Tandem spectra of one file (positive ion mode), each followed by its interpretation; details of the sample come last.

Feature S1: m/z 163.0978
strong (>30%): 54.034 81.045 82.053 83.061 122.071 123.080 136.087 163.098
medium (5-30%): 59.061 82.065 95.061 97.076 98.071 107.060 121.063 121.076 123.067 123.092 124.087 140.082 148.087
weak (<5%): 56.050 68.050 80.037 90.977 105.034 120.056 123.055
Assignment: The ion is C8H11N4+. Retention 6.0 min.
Peak formulas, by exact mass: 54.034: C3H4N+; 59.061: C2H7N2+; 81.045: C4H5N2+; 82.065: C5H8N+; 83.061: C4H7N2+; 95.061: C5H7N2+; 97.076: C5H9N2+; 98.071: C4H8N3+; 107.060: C6H7N2+; 121.076: C7H9N2+; 122.071: C6H8N3+; 123.067: C5H7N4+; 123.092: C7H11N2+; 124.087: C6H10N3+; 136.087: C7H10N3+; 163.098: C8H11N4+ (precursor)

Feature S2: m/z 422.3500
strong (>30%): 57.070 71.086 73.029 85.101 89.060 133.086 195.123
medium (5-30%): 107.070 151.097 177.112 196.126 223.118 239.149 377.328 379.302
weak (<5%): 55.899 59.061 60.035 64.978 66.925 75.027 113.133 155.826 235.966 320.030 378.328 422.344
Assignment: C22H48NO6+; most likely C22H44O6 as [M+NH4]+. No structure assigned. Class: Carboxylic acids and derivatives. Retention 5.9 min.
Candidates for C22H44O6 [M+NH4]+, with the chance of each: 0.20 CCCCCCCCCCCCCOCCOCCOCCOCCOC=O (in silico); 0.80 something else
Peak formulas, by exact mass: 57.070: C4H9+; 71.086: C5H11+; 73.029: C3H5O2+; 85.101: C6H13+; 107.070: C4H11O3+; 113.133: C8H17+; 151.097: C6H15O4+; 195.123: C8H19O5+; 223.118: C9H19O6+; 239.149: C10H23O6+; 377.328: C21H45O5+; 379.302: C20H43O6+; 422.344: C22H48NO6+ (precursor)

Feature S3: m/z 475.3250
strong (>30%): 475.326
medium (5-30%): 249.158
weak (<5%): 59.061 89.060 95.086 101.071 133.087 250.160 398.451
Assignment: The ion is C24H44N4NaO4+. Class: Lactams. This ion alone may not settle the call. Retention 5.8 min.
Peak formulas, by exact mass: 59.061: C2H7N2+; 95.086: C7H11+; 101.071: C4H9N2O+; 475.326: C24H44N4NaO4+ (precursor)

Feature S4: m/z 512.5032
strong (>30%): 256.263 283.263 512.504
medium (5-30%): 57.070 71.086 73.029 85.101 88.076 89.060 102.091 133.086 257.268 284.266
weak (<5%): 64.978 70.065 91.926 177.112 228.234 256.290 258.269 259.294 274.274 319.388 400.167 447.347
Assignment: The ion is C32H66NO3+. Retention 6.0 min.
Peak formulas, by exact mass: 57.070: C4H9+; 71.086: C5H11+; 73.029: C3H5O2+; 85.101: C6H13+; 88.076: C4H10NO+; 102.091: C5H12NO+; 256.263: C16H34NO+; 283.263: C18H35O2+; 512.504: C32H66NO3+ (precursor)

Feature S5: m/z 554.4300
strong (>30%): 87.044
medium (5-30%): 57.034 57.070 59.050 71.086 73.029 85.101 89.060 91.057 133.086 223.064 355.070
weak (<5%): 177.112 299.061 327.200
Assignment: C28H60NO9+; most likely C28H56O9 as [M+NH4]+. No structure assigned. Retention 6.1 min.
Candidates for C28H56O9 [M+NH4]+, with the chance of each: 0.07 CCCCCCCCCCCCCC(=O)OCCOCCOCCOCCOCCOCCOCCO; 0.06 CCCCCCCCCCCCOCCOCCOCCOCCOCCOCCOCCC(=O)OC; 0.87 something else
Peak formulas, by exact mass: 57.034: C3H5O+; 57.070: C4H9+; 59.050: C3H7O+; 71.086: C5H11+; 73.029: C3H5O2+; 85.101: C6H13+; 87.044: C4H7O2+; 89.060: C4H9O2+; 133.086: C6H13O3+; 177.112: C8H17O4+

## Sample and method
MS platform: Q Exactive
Method: Q Exactive, Vanquish, DDA, positive mode
Run type: blank
Dataset: cyclic peptide 94NPD2 - positive mode
Repository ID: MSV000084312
